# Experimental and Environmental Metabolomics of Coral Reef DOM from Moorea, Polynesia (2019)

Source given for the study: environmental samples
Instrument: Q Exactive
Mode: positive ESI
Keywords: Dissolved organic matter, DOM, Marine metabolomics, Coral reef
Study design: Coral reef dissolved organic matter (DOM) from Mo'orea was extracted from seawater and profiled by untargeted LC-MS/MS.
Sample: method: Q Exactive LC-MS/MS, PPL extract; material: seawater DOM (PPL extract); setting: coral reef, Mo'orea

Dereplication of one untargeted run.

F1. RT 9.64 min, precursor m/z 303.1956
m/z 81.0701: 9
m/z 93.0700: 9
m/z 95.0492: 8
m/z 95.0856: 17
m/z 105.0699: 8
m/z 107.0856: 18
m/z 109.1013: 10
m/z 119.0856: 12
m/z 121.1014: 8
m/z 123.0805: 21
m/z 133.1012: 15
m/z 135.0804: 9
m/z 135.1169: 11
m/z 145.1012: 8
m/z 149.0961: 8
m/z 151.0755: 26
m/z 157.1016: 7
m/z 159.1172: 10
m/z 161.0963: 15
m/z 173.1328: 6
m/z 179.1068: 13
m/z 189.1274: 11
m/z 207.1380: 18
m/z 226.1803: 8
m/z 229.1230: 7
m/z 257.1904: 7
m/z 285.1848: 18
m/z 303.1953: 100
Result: Composition C19H27O3+; not identified further. Estimated probability 1.00.
Peaks:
- 303.1953 = C19H27O3+ precursor
- 285.1848 = C19H25O2+ loss of H2O
- 257.1904 = C18H25O+ loss of CH2O2
- 229.1230 = C15H17O2+ loss of C4H10O
- 207.1380 = C13H19O2+ loss of C6H8O
- 189.1274 = C13H17O+ loss of C6H10O2
- 179.1068 = C11H15O2+ loss of C8H12O
- 173.1328 = C13H17+ loss of C6H10O3
- 161.0963 = C11H13O+ loss of C8H14O2
- 159.1172 = C12H15+ loss of C7H12O3
- 157.1016 = C12H13+ loss of C7H14O3
- 151.0755 = C9H11O2+ loss of C10H16O
- 149.0961 = C10H13O+ loss of C9H14O2
- 145.1012 = C11H13+ loss of C8H14O3
- 135.1169 = C10H15+ loss of C9H12O3
- 135.0804 = C9H11O+ loss of C10H16O2
- 133.1012 = C10H13+ loss of C9H14O3
- 123.0805 = C8H11O+ loss of C11H16O2
- 121.1014 = C9H13+ loss of C10H14O3
- 119.0856 = C9H11+ loss of C10H16O3
- 109.1013 = C8H13+ loss of C11H14O3
- 107.0856 = C8H11+ loss of C11H16O3
- 105.0699 = C8H9+ loss of C11H18O3
- 95.0856 = C7H11+
- 95.0492 = C6H7O+
- 93.0700 = C7H9+
- 81.0701 = C6H9+

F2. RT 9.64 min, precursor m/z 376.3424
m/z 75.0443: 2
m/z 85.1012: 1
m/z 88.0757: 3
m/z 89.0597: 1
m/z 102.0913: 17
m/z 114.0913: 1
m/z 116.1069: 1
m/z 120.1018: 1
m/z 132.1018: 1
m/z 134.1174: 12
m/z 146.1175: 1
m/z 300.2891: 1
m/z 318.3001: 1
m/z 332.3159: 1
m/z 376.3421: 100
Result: Composition C21H46NO4+; not identified further. Class: Organonitrogen compounds. Estimated probability 1.00.
Peaks:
- 376.3421 = C21H46NO4+ precursor
- 332.3159 = C19H42NO3+ loss of C2H4O
- 318.3001 = C18H40NO3+ loss of C3H6O
- 146.1175 = C7H16NO2+
- 134.1174 = C6H16NO2+
- 132.1018 = C6H14NO2+
- 120.1018 = C5H14NO2+
- 116.1069 = C6H14NO+
- 102.0913 = C5H12NO+
- 88.0757 = C4H10NO+
- 85.1012 = C6H13+
- 75.0443 = C3H7O2+

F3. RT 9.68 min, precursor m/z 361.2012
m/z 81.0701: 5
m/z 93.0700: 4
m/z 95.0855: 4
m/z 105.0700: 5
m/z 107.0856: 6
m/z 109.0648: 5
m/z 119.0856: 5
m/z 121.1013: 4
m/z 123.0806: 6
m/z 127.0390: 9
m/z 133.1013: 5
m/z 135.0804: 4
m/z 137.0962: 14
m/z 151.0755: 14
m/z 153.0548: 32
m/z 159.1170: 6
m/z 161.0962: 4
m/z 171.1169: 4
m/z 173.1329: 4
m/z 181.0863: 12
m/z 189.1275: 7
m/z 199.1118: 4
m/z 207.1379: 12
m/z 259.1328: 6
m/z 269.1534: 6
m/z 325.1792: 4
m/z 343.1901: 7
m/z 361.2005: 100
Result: Composition C21H29O5+; not identified further. Estimated probability 1.00.
Peaks:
- 361.2005 = C21H29O5+ precursor
- 343.1901 = C21H27O4+ loss of H2O
- 325.1792 = C21H25O3+ loss of 2 H2O
- 269.1534 = C18H21O2+ loss of C3H8O3
- 259.1328 = C16H19O3+ loss of C5H10O2
- 207.1379 = C13H19O2+ loss of C8H10O3
- 199.1118 = C14H15O+ loss of C7H14O4
- 189.1275 = C13H17O+ loss of C8H12O4
- 181.0863 = C10H13O3+ loss of C11H16O2
- 173.1329 = C13H17+ loss of C8H12O5
- 171.1169 = C13H15+ loss of C8H14O5
- 161.0962 = C11H13O+
- 159.1170 = C12H15+
- 153.0548 = C8H9O3+
- 151.0755 = C9H11O2+
- 137.0962 = C9H13O+
- 135.0804 = C9H11O+
- 133.1013 = C10H13+
- 127.0390 = C6H7O3+
- 123.0806 = C8H11O+
- 121.1013 = C9H13+
- 119.0856 = C9H11+
- 109.0648 = C7H9O+
- 107.0856 = C8H11+
- 105.0700 = C8H9+
- 95.0855 = C7H11+
- 93.0700 = C7H9+
- 81.0701 = C6H9+

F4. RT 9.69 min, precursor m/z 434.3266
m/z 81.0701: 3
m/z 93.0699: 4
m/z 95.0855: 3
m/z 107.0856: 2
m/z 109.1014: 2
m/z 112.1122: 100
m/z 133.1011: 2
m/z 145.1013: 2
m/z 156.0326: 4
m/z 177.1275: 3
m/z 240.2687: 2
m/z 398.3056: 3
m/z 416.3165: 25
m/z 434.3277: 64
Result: Composition C26H44NO4+; not identified further. Class: Steroids and steroid derivatives. Estimated probability 1.00.
Peaks:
- 434.3277 = C26H44NO4+ precursor
- 416.3165 = C26H42NO3+ loss of H2O
- 112.1122 = C7H14N+

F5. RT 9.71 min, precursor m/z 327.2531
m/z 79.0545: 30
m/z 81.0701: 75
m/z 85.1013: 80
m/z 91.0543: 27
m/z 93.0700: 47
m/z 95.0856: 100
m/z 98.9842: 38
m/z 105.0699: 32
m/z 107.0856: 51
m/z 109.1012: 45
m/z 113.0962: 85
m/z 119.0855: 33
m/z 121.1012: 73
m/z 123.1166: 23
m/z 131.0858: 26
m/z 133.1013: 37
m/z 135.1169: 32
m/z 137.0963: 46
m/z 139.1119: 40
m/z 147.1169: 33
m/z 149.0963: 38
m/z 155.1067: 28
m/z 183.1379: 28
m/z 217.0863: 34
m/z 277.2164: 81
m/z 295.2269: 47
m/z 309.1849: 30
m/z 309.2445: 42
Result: Ion C19H35O4+, likely [M+H]+ of C19H34O4; structure open. Estimated probability 0.92.
Peaks:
- 295.2269 = C18H31O3+ loss of CH4O
- 277.2164 = C18H29O2+ loss of CH6O2
- 183.1379 = C11H19O2+ loss of C8H16O2
- 155.1067 = C9H15O2+ loss of C10H20O2
- 149.0963 = C10H13O+ loss of C9H22O3
- 147.1169 = C11H15+ loss of C8H20O4
- 139.1119 = C9H15O+ loss of C10H20O3
- 137.0963 = C9H13O+ loss of C10H22O3
- 135.1169 = C10H15+ loss of C9H20O4
- 133.1013 = C10H13+ loss of C9H22O4
- 131.0858 = C10H11+ loss of C9H24O4
- 123.1166 = C9H15+
- 121.1012 = C9H13+
- 119.0855 = C9H11+
- 113.0962 = C7H13O+
- 109.1012 = C8H13+
- 107.0856 = C8H11+
- 105.0699 = C8H9+
- 95.0856 = C7H11+
- 93.0700 = C7H9+
- 91.0543 = C7H7+
- 85.1013 = C6H13+
- 81.0701 = C6H9+
- 79.0545 = C6H7+

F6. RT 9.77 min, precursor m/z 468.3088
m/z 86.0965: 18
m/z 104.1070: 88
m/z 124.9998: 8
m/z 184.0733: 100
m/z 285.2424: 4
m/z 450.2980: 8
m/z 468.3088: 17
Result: Level 3: LPC 14:0 | C22H46NO7P | [M+H]+.
Peaks:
- 468.3088 = C22H47NO7P+ precursor
- 450.2980 = C22H45NO6P+ loss of H2O
- 184.0733 = C5H15NO4P+
- 124.9998 = C2H6O4P+
- 104.1070 = C5H14NO+
- 86.0965 = C5H12N+

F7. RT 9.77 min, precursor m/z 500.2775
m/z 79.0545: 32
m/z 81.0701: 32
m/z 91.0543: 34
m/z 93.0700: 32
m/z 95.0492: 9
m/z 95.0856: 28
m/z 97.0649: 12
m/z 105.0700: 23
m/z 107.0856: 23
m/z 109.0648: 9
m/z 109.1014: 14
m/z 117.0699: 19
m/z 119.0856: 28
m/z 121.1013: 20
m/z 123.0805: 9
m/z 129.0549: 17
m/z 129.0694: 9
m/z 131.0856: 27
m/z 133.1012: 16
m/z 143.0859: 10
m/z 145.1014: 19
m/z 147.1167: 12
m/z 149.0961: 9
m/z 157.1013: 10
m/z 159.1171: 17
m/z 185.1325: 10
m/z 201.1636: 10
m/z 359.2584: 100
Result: [M+H]+ of LPE 20:5, C25H42NO7P (rule-based lipid annotation). Double-bond position and branching are not determined.
Peaks:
- 359.2584 = C23H35O3+ loss of C2H8NO4P
- 201.1636 = C15H21+
- 185.1325 = C14H17+
- 159.1171 = C12H15+
- 157.1013 = C12H13+
- 149.0961 = C10H13O+
- 147.1167 = C11H15+
- 145.1014 = C11H13+
- 143.0859 = C11H11+
- 133.1012 = C10H13+
- 131.0856 = C10H11+
- 129.0694 = C10H9+
- 129.0549 = C6H9O3+
- 123.0805 = C8H11O+
- 121.1013 = C9H13+
- 119.0856 = C9H11+
- 117.0699 = C9H9+
- 109.1014 = C8H13+
- 109.0648 = C7H9O+
- 107.0856 = C8H11+
- 105.0700 = C8H9+
- 97.0649 = C6H9O+
- 95.0856 = C7H11+
- 95.0492 = C6H7O+
- 93.0700 = C7H9+
- 91.0543 = C7H7+
- 81.0701 = C6H9+
- 79.0545 = C6H7+

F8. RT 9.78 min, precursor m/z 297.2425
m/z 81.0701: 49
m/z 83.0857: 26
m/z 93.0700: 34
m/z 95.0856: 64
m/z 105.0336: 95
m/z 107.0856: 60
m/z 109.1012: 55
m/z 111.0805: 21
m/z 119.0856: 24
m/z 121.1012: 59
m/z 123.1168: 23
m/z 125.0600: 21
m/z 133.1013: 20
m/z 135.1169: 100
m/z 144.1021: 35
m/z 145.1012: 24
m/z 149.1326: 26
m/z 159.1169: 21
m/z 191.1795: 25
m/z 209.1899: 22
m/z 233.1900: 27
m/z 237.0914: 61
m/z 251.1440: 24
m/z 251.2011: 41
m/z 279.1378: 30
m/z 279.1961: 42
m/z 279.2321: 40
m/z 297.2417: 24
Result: Composition C18H33O3+; not identified further. Estimated probability 1.00.
Peaks:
- 297.2417 = C18H33O3+ precursor
- 279.2321 = C18H31O2+ loss of H2O
- 251.2011 = C16H27O2+ loss of C2H6O
- 233.1900 = C16H25O+ loss of C2H8O2
- 209.1899 = C14H25O+ loss of C4H8O2
- 191.1795 = C14H23+ loss of C4H10O3
- 159.1169 = C12H15+ loss of C6H18O3
- 149.1326 = C11H17+ loss of C7H16O3
- 145.1012 = C11H13+ loss of C7H20O3
- 135.1169 = C10H15+ loss of C8H18O3
- 133.1013 = C10H13+ loss of C8H20O3
- 125.0600 = C7H9O2+ loss of C11H24O
- 123.1168 = C9H15+ loss of C9H18O3
- 121.1012 = C9H13+ loss of C9H20O3
- 119.0856 = C9H11+ loss of C9H22O3
- 111.0805 = C7H11O+ loss of C11H22O2
- 109.1012 = C8H13+ loss of C10H20O3
- 107.0856 = C8H11+ loss of C10H22O3
- 105.0336 = C7H5O+ loss of C11H28O2
- 95.0856 = C7H11+
- 93.0700 = C7H9+
- 83.0857 = C6H11+
- 81.0701 = C6H9+

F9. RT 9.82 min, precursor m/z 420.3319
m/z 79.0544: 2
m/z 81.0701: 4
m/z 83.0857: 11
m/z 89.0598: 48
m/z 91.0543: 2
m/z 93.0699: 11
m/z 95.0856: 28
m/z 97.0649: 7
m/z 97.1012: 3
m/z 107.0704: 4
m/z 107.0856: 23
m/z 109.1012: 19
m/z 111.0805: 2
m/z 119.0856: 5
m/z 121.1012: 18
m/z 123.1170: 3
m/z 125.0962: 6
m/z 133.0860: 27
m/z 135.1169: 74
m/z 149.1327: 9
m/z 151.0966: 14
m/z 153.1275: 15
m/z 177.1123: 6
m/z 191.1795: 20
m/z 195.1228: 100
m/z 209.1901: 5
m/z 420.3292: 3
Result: Ion C22H46NO6+, likely [M+NH4]+ of C22H42O6; structure open. Estimated probability 0.91.
Peaks:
- 420.3292 = C22H46NO6+ precursor
- 209.1901 = C14H25O+
- 195.1228 = C8H19O5+
- 191.1795 = C14H23+
- 153.1275 = C10H17O+
- 151.0966 = C6H15O4+
- 149.1327 = C11H17+
- 135.1169 = C10H15+
- 125.0962 = C8H13O+
- 121.1012 = C9H13+
- 119.0856 = C9H11+
- 109.1012 = C8H13+
- 107.0856 = C8H11+
- 107.0704 = C4H11O3+
- 97.0649 = C6H9O+
- 95.0856 = C7H11+
- 93.0699 = C7H9+
- 83.0857 = C6H11+

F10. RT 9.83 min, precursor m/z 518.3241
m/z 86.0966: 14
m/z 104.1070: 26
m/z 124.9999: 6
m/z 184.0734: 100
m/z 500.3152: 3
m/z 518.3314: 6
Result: LPC 18:3, C26H48NO7P, [M+H]+; lysophosphatidylcholine by its class-specific fragments.
Peaks:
- 184.0734 = C5H15NO4P+
- 124.9999 = C2H6O4P+
- 104.1070 = C5H14NO+
- 86.0966 = C5H12N+

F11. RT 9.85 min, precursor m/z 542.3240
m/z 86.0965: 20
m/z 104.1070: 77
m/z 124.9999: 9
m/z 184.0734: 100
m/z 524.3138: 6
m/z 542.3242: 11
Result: lysophosphatidylcholine; LPC 20:5; C28H48NO7P; [M+H]+.
Peaks:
- 542.3242 = C28H49NO7P+ precursor
- 524.3138 = C28H47NO6P+ loss of H2O
- 184.0734 = C5H15NO4P+
- 124.9999 = C2H6O4P+
- 104.1070 = C5H14NO+
- 86.0965 = C5H12N+

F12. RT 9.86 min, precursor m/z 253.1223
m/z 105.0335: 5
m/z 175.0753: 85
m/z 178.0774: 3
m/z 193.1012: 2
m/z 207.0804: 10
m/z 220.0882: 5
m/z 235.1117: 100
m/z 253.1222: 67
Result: Ion C17H17O2+, likely [M+H]+ of C17H16O2; structure open. Estimated probability 0.99.
Peaks:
- 253.1222 = C17H17O2+ precursor
- 235.1117 = C17H15O+ loss of H2O
- 207.0804 = C15H11O+ loss of C2H6O
- 175.0753 = C11H11O2+ loss of C6H6
- 105.0335 = C7H5O+ loss of C10H12O

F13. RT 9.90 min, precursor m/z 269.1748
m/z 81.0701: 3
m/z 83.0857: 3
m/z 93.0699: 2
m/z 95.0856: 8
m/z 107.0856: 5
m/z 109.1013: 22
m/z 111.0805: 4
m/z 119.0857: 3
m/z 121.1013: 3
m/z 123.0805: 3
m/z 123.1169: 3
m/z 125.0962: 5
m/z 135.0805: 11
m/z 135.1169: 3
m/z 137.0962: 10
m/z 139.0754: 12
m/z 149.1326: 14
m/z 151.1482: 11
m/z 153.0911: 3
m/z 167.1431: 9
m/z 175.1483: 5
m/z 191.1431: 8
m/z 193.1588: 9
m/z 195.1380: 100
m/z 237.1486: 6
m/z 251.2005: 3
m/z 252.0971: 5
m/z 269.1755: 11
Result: Ion C15H25O4+, likely [M+H]+ of C15H24O4; structure open. Estimated probability 0.91.
Peaks:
- 269.1755 = C15H25O4+ precursor
- 237.1486 = C14H21O3+ loss of CH4O
- 195.1380 = C12H19O2+ loss of C3H6O2
- 193.1588 = C13H21O+ loss of C2H4O3
- 191.1431 = C13H19O+ loss of C2H6O3
- 175.1483 = C13H19+ loss of C2H6O4
- 167.1431 = C11H19O+ loss of C4H6O3
- 151.1482 = C11H19+ loss of C4H6O4
- 149.1326 = C11H17+ loss of C4H8O4
- 139.0754 = C8H11O2+ loss of C7H14O2
- 137.0962 = C9H13O+ loss of C6H12O3
- 135.0805 = C9H11O+ loss of C6H14O3
- 125.0962 = C8H13O+ loss of C7H12O3
- 111.0805 = C7H11O+ loss of C8H14O3
- 109.1013 = C8H13+ loss of C7H12O4
- 107.0856 = C8H11+ loss of C7H14O4
- 95.0856 = C7H11+ loss of C8H14O4

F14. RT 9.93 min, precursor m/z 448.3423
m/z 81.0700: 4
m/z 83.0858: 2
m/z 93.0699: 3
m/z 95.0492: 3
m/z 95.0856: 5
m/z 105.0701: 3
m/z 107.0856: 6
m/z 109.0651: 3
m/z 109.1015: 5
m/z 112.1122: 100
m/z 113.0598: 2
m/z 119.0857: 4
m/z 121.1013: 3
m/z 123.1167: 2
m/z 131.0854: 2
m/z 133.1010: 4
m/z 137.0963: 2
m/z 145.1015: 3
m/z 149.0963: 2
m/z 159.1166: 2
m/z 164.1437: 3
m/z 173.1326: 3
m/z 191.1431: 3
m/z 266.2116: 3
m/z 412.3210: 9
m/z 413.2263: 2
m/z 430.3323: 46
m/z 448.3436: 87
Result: Composition C27H46NO4+; not identified further. Class: Steroids and steroid derivatives. Estimated probability 1.00.
Peaks:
- 448.3436 = C27H46NO4+ precursor
- 430.3323 = C27H44NO3+ loss of H2O
- 412.3210 = C27H42NO2+ loss of 2 H2O
- 112.1122 = C7H14N+
- 109.1015 = C8H13+
- 107.0856 = C8H11+
- 95.0856 = C7H11+
- 81.0700 = C6H9+

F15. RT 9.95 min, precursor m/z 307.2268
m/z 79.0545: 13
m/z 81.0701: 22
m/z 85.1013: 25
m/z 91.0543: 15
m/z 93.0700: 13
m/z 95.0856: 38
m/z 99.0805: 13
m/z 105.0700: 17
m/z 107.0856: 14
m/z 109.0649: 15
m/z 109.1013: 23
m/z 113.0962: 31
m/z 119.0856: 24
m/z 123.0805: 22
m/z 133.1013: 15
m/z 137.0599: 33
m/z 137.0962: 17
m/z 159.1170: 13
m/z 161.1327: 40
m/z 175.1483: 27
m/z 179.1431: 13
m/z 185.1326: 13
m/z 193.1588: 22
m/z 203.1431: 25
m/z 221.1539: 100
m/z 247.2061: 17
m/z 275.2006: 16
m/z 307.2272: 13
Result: Tentative composition C19H31O3+. Estimated probability 0.80.
Peaks:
- 307.2272 = C19H31O3+ precursor
- 275.2006 = C18H27O2+ loss of CH4O
- 247.2061 = C17H27O+ loss of C2H4O2
- 221.1539 = C14H21O2+ loss of C5H10O
- 203.1431 = C14H19O+ loss of C5H12O2
- 193.1588 = C13H21O+ loss of C6H10O2
- 179.1431 = C12H19O+ loss of C7H12O2
- 175.1483 = C13H19+ loss of C6H12O3
- 161.1327 = C12H17+ loss of C7H14O3
- 159.1170 = C12H15+ loss of C7H16O3
- 137.0962 = C9H13O+ loss of C10H18O2
- 137.0599 = C8H9O2+ loss of C11H22O
- 133.1013 = C10H13+ loss of C9H18O3
- 123.0805 = C8H11O+ loss of C11H20O2
- 119.0856 = C9H11+ loss of C10H20O3
- 113.0962 = C7H13O+ loss of C12H18O2
- 109.1013 = C8H13+ loss of C11H18O3
- 109.0649 = C7H9O+ loss of C12H22O2
- 107.0856 = C8H11+
- 105.0700 = C8H9+
- 99.0805 = C6H11O+
- 95.0856 = C7H11+
- 93.0700 = C7H9+
- 91.0543 = C7H7+
- 85.1013 = C6H13+
- 81.0701 = C6H9+
- 79.0545 = C6H7+

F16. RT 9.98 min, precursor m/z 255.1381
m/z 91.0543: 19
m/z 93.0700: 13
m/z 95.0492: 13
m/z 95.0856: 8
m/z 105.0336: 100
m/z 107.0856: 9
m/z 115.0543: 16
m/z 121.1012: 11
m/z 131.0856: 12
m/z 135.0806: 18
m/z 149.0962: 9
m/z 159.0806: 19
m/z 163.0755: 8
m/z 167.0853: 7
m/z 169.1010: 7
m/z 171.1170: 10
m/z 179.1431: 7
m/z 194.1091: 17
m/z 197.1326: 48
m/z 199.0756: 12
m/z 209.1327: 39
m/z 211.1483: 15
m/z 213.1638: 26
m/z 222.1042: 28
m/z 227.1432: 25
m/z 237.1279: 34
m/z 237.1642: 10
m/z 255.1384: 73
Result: Composition C17H19O2+; not identified further. Estimated probability 1.00.
Peaks:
- 255.1384 = C17H19O2+ precursor
- 237.1279 = C17H17O+ loss of H2O
- 227.1432 = C16H19O+ loss of CO
- 222.1042 = C16H14O+•
- 211.1483 = C16H19+ loss of CO2
- 209.1327 = C16H17+ loss of CH2O2
- 199.0756 = C13H11O2+ loss of C4H8
- 197.1326 = C15H17+ loss of C2H2O2
- 194.1091 = C15H14+•
- 171.1170 = C13H15+ loss of C4H4O2
- 169.1010 = C13H13+ loss of C4H6O2
- 167.0853 = C13H11+ loss of C4H8O2
- 163.0755 = C10H11O2+ loss of C7H8
- 159.0806 = C11H11O+ loss of C6H8O
- 149.0962 = C10H13O+ loss of C7H6O
- 135.0806 = C9H11O+ loss of C8H8O
- 131.0856 = C10H11+ loss of C7H8O2
- 121.1012 = C9H13+ loss of C8H6O2
- 115.0543 = C9H7+ loss of C8H12O2
- 107.0856 = C8H11+ loss of C9H8O2
- 105.0336 = C7H5O+ loss of C10H14O
- 95.0856 = C7H11+ loss of C10H8O2
- 95.0492 = C6H7O+ loss of C11H12O
- 93.0700 = C7H9+ loss of C10H10O2
- 91.0543 = C7H7+ loss of C10H12O2

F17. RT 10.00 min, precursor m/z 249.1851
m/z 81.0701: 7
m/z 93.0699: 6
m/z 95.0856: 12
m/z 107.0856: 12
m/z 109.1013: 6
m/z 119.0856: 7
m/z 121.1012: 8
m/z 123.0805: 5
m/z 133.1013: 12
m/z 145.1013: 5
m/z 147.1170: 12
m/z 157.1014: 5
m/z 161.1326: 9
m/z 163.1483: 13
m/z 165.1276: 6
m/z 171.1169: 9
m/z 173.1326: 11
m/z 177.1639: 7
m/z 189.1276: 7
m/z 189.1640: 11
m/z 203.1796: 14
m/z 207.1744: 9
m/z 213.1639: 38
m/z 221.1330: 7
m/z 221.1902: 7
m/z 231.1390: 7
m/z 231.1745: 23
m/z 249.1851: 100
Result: Composition C16H25O2+; not identified further. Estimated probability 1.00.
Peaks:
- 249.1851 = C16H25O2+ precursor
- 231.1745 = C16H23O+ loss of H2O
- 221.1902 = C15H25O+ loss of CO
- 213.1639 = C16H21+ loss of 2 H2O
- 207.1744 = C14H23O+ loss of C2H2O
- 203.1796 = C15H23+ loss of CH2O2
- 189.1640 = C14H21+ loss of C2H4O2
- 189.1276 = C13H17O+ loss of C3H8O
- 177.1639 = C13H21+ loss of C3H4O2
- 173.1326 = C13H17+ loss of C3H8O2
- 171.1169 = C13H15+ loss of C3H10O2
- 165.1276 = C11H17O+ loss of C5H8O
- 163.1483 = C12H19+ loss of C4H6O2
- 161.1326 = C12H17+ loss of C4H8O2
- 147.1170 = C11H15+ loss of C5H10O2
- 145.1013 = C11H13+ loss of C5H12O2
- 133.1013 = C10H13+ loss of C6H12O2
- 123.0805 = C8H11O+ loss of C8H14O
- 121.1012 = C9H13+ loss of C7H12O2
- 119.0856 = C9H11+ loss of C7H14O2
- 109.1013 = C8H13+ loss of C8H12O2
- 107.0856 = C8H11+ loss of C8H14O2
- 95.0856 = C7H11+ loss of C9H14O2
- 93.0699 = C7H9+ loss of C9H16O2
- 81.0701 = C6H9+ loss of C10H16O2

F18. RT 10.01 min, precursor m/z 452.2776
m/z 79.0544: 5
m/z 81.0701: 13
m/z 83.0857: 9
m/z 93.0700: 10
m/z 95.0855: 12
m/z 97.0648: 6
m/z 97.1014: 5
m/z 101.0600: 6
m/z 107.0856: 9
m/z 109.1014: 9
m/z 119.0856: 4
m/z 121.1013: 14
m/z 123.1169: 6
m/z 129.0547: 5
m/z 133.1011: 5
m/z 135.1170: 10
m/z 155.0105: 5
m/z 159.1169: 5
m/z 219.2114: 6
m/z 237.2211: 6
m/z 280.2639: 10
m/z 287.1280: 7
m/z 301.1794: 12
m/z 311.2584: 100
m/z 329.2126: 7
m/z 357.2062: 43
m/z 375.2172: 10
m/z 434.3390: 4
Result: Fragments are those of a lysophosphatidylethanolamine. Mass fits LPE 16:1, C21H42NO7P, as [M+H]+.
Peaks:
- 357.2062 = C18H32NO4P+•
- 311.2584 = C19H35O3+ loss of C2H8NO4P
- 301.1794 = C19H25O3+ loss of C2H18NO4P
- 280.2639 = C18H34NO+ loss of C3H9O6P
- 237.2211 = C16H29O+
- 219.2114 = C16H27+
- 159.1169 = C12H15+
- 155.0105 = C3H8O5P+
- 135.1170 = C10H15+
- 133.1011 = C10H13+
- 129.0547 = C6H9O3+
- 123.1169 = C9H15+
- 121.1013 = C9H13+
- 119.0856 = C9H11+
- 109.1014 = C8H13+
- 107.0856 = C8H11+
- 101.0600 = C5H9O2+
- 97.1014 = C7H13+
- 97.0648 = C6H9O+
- 95.0855 = C7H11+
- 93.0700 = C7H9+
- 83.0857 = C6H11+
- 81.0701 = C6H9+
- 79.0544 = C6H7+

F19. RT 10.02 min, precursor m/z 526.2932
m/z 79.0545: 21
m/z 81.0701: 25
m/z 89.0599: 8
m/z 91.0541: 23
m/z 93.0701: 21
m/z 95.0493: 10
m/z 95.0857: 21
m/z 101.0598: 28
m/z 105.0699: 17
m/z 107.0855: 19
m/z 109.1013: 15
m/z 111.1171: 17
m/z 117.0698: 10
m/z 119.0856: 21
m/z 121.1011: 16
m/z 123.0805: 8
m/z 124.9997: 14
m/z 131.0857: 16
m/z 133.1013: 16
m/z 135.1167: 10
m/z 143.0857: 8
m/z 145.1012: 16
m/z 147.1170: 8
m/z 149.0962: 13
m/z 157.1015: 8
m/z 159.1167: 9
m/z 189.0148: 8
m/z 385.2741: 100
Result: Level 3: LPE 22:6 | C27H44NO7P | [M+H]+.
Peaks:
- 385.2741 = C25H37O3+ loss of C2H8NO4P
- 159.1167 = C12H15+
- 157.1015 = C12H13+
- 149.0962 = C10H13O+
- 147.1170 = C11H15+
- 145.1012 = C11H13+
- 143.0857 = C11H11+
- 135.1167 = C10H15+
- 133.1013 = C10H13+
- 131.0857 = C10H11+
- 123.0805 = C8H11O+
- 121.1011 = C9H13+
- 119.0856 = C9H11+
- 117.0698 = C9H9+
- 111.1171 = C8H15+
- 109.1013 = C8H13+
- 107.0855 = C8H11+
- 105.0699 = C8H9+
- 101.0598 = C5H9O2+
- 95.0857 = C7H11+
- 95.0493 = C6H7O+
- 93.0701 = C7H9+
- 91.0541 = C7H7+
- 81.0701 = C6H9+
- 79.0545 = C6H7+

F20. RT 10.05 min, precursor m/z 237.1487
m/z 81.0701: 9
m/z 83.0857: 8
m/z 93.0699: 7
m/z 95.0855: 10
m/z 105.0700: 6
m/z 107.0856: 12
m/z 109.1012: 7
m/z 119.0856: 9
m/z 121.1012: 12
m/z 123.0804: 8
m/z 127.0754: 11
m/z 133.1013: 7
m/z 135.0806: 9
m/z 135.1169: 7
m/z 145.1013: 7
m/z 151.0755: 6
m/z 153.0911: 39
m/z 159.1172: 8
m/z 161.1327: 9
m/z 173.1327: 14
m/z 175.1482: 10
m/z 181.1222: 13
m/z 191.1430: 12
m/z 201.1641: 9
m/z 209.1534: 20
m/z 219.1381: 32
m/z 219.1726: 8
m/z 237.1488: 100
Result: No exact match. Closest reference: Terrecyclic Acid, C=C1C(=O)CC2C3CCC(C(=O)O)C12CC3(C)C ([M+H]+ 249.1485), shifted by -12.0000 (-C). (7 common, 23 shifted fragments) Ion C14H21O3+, neutral C14H20O3. The scaffold is a hypothesis.
Peaks:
- 237.1488 = C14H21O3+ precursor
- 219.1381 = C14H19O2+ loss of H2O
- 209.1534 = C13H21O2+ loss of CO
- 191.1430 = C13H19O+ loss of CH2O2
- 175.1482 = C13H19+ loss of CH2O3
- 173.1327 = C13H17+ loss of CH2O2 + H2O
- 161.1327 = C12H17+ loss of C2H4O3
- 159.1172 = C12H15+ loss of C2H6O3
- 153.0911 = C9H13O2+ loss of C5H8O
- 151.0755 = C9H11O2+ loss of C5H10O
- 145.1013 = C11H13+ loss of C3H8O3
- 135.1169 = C10H15+ loss of C4H6O3
- 135.0806 = C9H11O+ loss of C5H10O2
- 133.1013 = C10H13+ loss of C4H8O3
- 123.0804 = C8H11O+ loss of C6H10O2
- 121.1012 = C9H13+ loss of C5H8O3
- 119.0856 = C9H11+ loss of C5H10O3
- 109.1012 = C8H13+ loss of C6H8O3
- 107.0856 = C8H11+ loss of C6H10O3
- 105.0700 = C8H9+ loss of C6H12O3
- 95.0855 = C7H11+ loss of C7H10O3
- 93.0699 = C7H9+ loss of C7H12O3
- 83.0857 = C6H11+ loss of C8H10O3
- 81.0701 = C6H9+ loss of C8H12O3

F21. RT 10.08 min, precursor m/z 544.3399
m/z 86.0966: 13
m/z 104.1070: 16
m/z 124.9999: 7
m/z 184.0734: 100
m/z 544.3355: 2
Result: LPC 20:4, C28H50NO7P, [M+H]+; lysophosphatidylcholine by its class-specific fragments.
Peaks:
- 544.3355 = C28H51NO7P+ precursor
- 184.0734 = C5H15NO4P+
- 124.9999 = C2H6O4P+
- 104.1070 = C5H14NO+
- 86.0966 = C5H12N+

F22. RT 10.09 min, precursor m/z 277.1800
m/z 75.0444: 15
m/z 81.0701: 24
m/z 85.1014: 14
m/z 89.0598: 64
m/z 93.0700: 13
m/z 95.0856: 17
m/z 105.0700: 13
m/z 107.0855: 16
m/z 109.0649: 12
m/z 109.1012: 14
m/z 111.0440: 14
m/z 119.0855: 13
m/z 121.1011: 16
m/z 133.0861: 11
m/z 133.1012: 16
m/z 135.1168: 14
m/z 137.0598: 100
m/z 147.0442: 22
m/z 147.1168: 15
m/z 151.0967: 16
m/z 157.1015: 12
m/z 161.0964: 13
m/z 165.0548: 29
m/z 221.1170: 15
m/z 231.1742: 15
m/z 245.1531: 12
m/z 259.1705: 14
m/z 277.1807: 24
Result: Ion C17H25O3+, likely [M+H]+ of C17H24O3; structure open. Estimated probability 0.91.
Peaks:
- 277.1807 = C17H25O3+ precursor
- 245.1531 = C16H21O2+ loss of CH4O
- 231.1742 = C16H23O+ loss of CH2O2
- 221.1170 = C13H17O3+ loss of C4H8
- 165.0548 = C9H9O3+ loss of C8H16
- 161.0964 = C11H13O+ loss of C6H12O2
- 157.1015 = C12H13+ loss of C5H12O3
- 147.1168 = C11H15+ loss of C6H10O3
- 147.0442 = C9H7O2+ loss of C8H18O
- 137.0598 = C8H9O2+ loss of C9H16O
- 135.1168 = C10H15+ loss of C7H10O3
- 133.1012 = C10H13+ loss of C7H12O3
- 121.1011 = C9H13+ loss of C8H12O3
- 119.0855 = C9H11+ loss of C8H14O3
- 111.0440 = C6H7O2+ loss of C11H18O
- 109.1012 = C8H13+ loss of C9H12O3
- 109.0649 = C7H9O+ loss of C10H16O2
- 107.0855 = C8H11+ loss of C9H14O3
- 105.0700 = C8H9+ loss of C9H16O3
- 95.0856 = C7H11+ loss of C10H14O3
- 93.0700 = C7H9+ loss of C10H16O3
- 85.1014 = C6H13+ loss of C11H12O3
- 81.0701 = C6H9+ loss of C11H16O3
- 75.0444 = C3H7O2+
Ranked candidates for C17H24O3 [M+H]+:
- 3,5-Di-tert-butyl-4-hydroxycinnamic acid, (E)-, CC(C)(C)c1cc(C=CC(=O)O)cc(C(C)(C)C)c1O (0.16)
- not listed (0.84)
